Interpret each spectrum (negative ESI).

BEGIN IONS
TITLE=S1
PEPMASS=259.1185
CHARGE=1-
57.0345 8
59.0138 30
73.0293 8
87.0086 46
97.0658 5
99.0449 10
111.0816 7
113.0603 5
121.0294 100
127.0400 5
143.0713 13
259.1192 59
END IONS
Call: The ion is C12H19O6-. Confidence 0.97. Observed at 1255 s. Collision energy 30.
Fragment ions: 57.0345 = C3H5O-; 59.0138 = C2H3O2-; 73.0293 = C3H5O2-; 87.0086 = C3H3O3-; 97.0658 = C6H9O-; 99.0449 = C5H7O2-; 111.0816 = C7H11O-; 113.0603 = C6H9O2-; 121.0294 = C7H5O2-; 127.0400 = C6H7O3-; 143.0713 = C7H11O3-; 259.1192 = C12H19O6- (precursor)

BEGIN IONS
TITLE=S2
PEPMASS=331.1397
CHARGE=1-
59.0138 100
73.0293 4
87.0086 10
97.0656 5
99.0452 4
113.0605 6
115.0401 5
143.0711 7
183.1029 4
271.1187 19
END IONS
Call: The ion is C15H23O8-. Confidence 1.00. Observed at 1254 s. Collision energy 30.
Fragment ions: 59.0138 = C2H3O2-; 73.0293 = C3H5O2-; 87.0086 = C3H3O3-; 97.0656 = C6H9O-; 99.0452 = C5H7O2-; 113.0605 = C6H9O2-; 115.0401 = C5H7O3-; 143.0711 = C7H11O3-; 183.1029 = C10H15O3-; 271.1187 = C13H19O6- (loss of C2H4O2)

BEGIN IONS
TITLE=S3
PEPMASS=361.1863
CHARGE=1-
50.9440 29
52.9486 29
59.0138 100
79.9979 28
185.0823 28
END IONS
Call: The ion is C17H29O8-. Confidence 0.94. Observed at 1254 s. Collision energy 30.
Fragment ions: 59.0138 = C2H3O2-; 185.0823 = C9H13O4-

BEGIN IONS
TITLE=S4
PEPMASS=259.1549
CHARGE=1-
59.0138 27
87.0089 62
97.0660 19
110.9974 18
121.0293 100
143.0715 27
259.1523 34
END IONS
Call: The ion is C13H23O5-. Confidence 1.00. Observed at 1251 s. Collision energy 30.
Fragment ions: 59.0138 = C2H3O2-; 87.0089 = C3H3O3-; 97.0660 = C6H9O-; 121.0293 = C7H5O2-; 143.0715 = C7H11O3-; 259.1523 = C13H23O5- (precursor)

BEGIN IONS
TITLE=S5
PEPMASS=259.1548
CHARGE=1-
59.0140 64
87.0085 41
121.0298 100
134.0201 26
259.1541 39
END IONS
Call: The ion is C13H23O5-. Confidence 0.99. Observed at 1257 s. Collision energy 30.
Fragment ions: 59.0140 = C2H3O2-; 87.0085 = C3H3O3-; 121.0298 = C7H5O2-; 259.1541 = C13H23O5- (precursor)

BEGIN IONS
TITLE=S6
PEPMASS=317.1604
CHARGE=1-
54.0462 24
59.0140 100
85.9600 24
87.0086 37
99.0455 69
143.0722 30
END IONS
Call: The ion is C15H25O7-. Confidence 0.98. Observed at 1249 s. Collision energy 30.
Fragment ions: 59.0140 = C2H3O2-; 87.0086 = C3H3O3-; 99.0455 = C5H7O2-; 143.0722 = C7H11O3-

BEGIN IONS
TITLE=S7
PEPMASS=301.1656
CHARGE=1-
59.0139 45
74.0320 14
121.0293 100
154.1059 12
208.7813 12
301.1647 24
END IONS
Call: The ion is C15H25O6-. Confidence 0.92. Observed at 1247 s. Collision energy 30.
Fragment ions: 59.0139 = C2H3O2-; 121.0293 = C7H5O2-; 301.1647 = C15H25O6- (precursor)

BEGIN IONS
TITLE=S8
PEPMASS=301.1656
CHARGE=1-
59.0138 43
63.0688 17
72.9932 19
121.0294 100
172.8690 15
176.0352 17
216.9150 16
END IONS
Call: The ion is C15H25O6-. Confidence 0.96. Observed at 1258 s. Collision energy 30.
Fragment ions: 59.0138 = C2H3O2-; 72.9932 = C2HO3-; 121.0294 = C7H5O2-

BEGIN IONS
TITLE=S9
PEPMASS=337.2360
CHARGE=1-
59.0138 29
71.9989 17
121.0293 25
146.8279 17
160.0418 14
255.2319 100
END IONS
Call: Unknown. Observed at 1248 s. Collision energy 30.

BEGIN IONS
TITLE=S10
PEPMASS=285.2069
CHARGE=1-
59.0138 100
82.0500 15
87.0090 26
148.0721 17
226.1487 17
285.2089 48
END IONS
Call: The ion is C16H29O4-. Confidence 0.99. Observed at 1252 s. Collision energy 30.
Fragment ions: 59.0138 = C2H3O2-; 87.0090 = C3H3O3-; 285.2089 = C16H29O4- (precursor)

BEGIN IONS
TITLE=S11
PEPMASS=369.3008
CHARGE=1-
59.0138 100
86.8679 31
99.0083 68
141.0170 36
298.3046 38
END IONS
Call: The ion is C22H41O4-. Confidence 0.98. Observed at 1247 s. Collision energy 30.
Fragment ions: 59.0138 = C2H3O2-; 99.0083 = C4H3O3-

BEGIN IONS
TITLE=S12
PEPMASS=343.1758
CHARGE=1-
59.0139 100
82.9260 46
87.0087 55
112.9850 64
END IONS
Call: The ion is C17H27O7-. Confidence 0.92. Observed at 1247 s. Collision energy 30.
Fragment ions: 59.0139 = C2H3O2-; 87.0087 = C3H3O3-

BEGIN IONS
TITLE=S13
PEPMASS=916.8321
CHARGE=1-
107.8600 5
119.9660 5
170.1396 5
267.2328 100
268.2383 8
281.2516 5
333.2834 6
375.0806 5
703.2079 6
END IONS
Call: Unknown. Observed at 1252 s. Collision energy 30.

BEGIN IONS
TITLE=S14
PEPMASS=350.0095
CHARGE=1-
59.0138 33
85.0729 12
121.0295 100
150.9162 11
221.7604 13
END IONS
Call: No confident match or formula. Observed at 1247 s. Collision energy 30.

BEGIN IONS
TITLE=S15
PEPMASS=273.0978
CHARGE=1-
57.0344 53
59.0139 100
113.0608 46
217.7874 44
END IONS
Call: The ion is C12H17O7-. Confidence 0.97. Observed at 1250 s. Collision energy 30.
Fragment ions: 57.0344 = C3H5O-; 59.0139 = C2H3O2-; 113.0608 = C6H9O2-

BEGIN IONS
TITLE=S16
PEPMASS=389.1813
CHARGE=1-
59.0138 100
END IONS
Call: The ion is C18H29O9-. Confidence 0.93. Observed at 1259 s. Collision energy 30.
Fragment ions: 59.0138 = C2H3O2-

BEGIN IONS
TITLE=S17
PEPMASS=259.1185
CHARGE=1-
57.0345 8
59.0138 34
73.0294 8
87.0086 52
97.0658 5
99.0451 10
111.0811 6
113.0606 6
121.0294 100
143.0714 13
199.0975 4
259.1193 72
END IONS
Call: The ion is C12H19O6-. Confidence 0.97. Observed at 1249 s. Collision energy 30.
Fragment ions: 57.0345 = C3H5O-; 59.0138 = C2H3O2-; 73.0294 = C3H5O2-; 87.0086 = C3H3O3-; 97.0658 = C6H9O-; 99.0451 = C5H7O2-; 111.0811 = C7H11O-; 113.0606 = C6H9O2-; 121.0294 = C7H5O2-; 143.0714 = C7H11O3-; 199.0975 = C10H15O4- (loss of C2H4O2); 259.1193 = C12H19O6- (precursor)

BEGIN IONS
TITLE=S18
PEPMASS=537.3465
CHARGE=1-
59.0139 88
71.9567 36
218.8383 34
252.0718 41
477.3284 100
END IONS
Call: Unassigned. Observed at 1250 s. Collision energy 30.

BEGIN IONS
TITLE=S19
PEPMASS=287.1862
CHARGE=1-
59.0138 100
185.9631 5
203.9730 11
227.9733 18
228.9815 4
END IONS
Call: The ion is C15H27O5-. Another ion of the same compound would help confirm this. Confidence 0.93. Observed at 1252 s. Collision energy 30.
Fragment ions: 59.0138 = C2H3O2-

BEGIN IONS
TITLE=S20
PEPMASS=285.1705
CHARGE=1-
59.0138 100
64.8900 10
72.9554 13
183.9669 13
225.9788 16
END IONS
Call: The ion is C15H25O5-. Confidence 0.91. Observed at 1257 s. Collision energy 30.
Fragment ions: 59.0138 = C2H3O2-

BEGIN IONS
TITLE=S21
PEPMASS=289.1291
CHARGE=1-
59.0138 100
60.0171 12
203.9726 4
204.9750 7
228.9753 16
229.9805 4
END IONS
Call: The ion is C13H21O7-. Another ion of the same compound would help confirm this. Confidence 0.94. Observed at 1254 s. Collision energy 30.
Fragment ions: 59.0138 = C2H3O2-

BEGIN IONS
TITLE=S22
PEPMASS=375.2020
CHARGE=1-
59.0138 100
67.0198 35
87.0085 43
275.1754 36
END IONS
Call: The ion is C18H31O8-. Confidence 0.93. Observed at 1250 s. Collision energy 30.
Fragment ions: 59.0138 = C2H3O2-; 67.0198 = C4H3O-; 87.0085 = C3H3O3-

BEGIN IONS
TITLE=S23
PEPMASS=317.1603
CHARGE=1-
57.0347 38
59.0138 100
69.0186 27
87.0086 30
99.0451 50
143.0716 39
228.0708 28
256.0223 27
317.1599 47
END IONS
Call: The ion is C15H25O7-. Confidence 0.92. Observed at 1255 s. Collision energy 30.
Fragment ions: 57.0347 = C3H5O-; 59.0138 = C2H3O2-; 87.0086 = C3H3O3-; 99.0451 = C5H7O2-; 143.0716 = C7H11O3-; 317.1599 = C15H25O7- (precursor)

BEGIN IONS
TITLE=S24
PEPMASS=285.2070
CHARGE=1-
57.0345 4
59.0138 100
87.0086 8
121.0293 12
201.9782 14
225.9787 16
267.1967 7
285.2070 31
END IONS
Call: The ion is C16H29O4-. Confidence 1.00. Observed at 1259 s. Collision energy 30.
Fragment ions: 57.0345 = C3H5O-; 59.0138 = C2H3O2-; 87.0086 = C3H3O3-; 121.0293 = C7H5O2-; 267.1967 = C16H27O3- (loss of H2O); 285.2070 = C16H29O4- (precursor)

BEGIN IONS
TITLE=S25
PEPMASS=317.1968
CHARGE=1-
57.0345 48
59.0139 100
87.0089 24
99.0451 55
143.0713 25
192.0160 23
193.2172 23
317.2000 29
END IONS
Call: The ion is C16H29O6-. Confidence 0.98. Observed at 1248 s. Collision energy 30.
Fragment ions: 57.0345 = C3H5O-; 59.0139 = C2H3O2-; 87.0089 = C3H3O3-; 99.0451 = C5H7O2-; 143.0713 = C7H11O3-; 317.2000 = C16H29O6- (precursor)

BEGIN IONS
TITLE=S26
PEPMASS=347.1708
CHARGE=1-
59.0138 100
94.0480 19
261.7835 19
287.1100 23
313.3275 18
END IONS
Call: The ion is C16H27O8-. Confidence 0.91. Observed at 1249 s. Collision energy 30.
Fragment ions: 59.0138 = C2H3O2-

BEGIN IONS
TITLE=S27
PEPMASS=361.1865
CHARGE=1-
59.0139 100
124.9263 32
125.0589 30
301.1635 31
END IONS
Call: The ion is C17H29O8-. Confidence 0.97. Observed at 1248 s. Collision energy 30.
Fragment ions: 59.0139 = C2H3O2-

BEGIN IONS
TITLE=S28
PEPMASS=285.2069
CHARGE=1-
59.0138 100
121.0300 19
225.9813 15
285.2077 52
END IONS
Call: The ion is C16H29O4-. Confidence 0.99. Observed at 1247 s. Collision energy 30.
Fragment ions: 59.0138 = C2H3O2-; 121.0300 = C7H5O2-; 285.2077 = C16H29O4- (precursor)

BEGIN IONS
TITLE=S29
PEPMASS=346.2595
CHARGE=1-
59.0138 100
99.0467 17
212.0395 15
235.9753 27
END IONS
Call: The ion is C18H36NO5-. Confidence 0.95. Observed at 1257 s. Collision energy 30.
Fragment ions: 59.0138 = C2H3O2-

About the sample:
Organism or sample type: Caenorhabditis elegans
Mass spectrometer: Thermo Orbitrap ID-X Tribrid
Time: day 1 adult
Medium: NGM plates with OP50, 51 mM NaCl
Method: negative mode lipidomics, C18
Genotype: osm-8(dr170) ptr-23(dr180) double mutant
Material: whole worms (day 1 adults)
Sample: sample source: C.Elegans tissue
Data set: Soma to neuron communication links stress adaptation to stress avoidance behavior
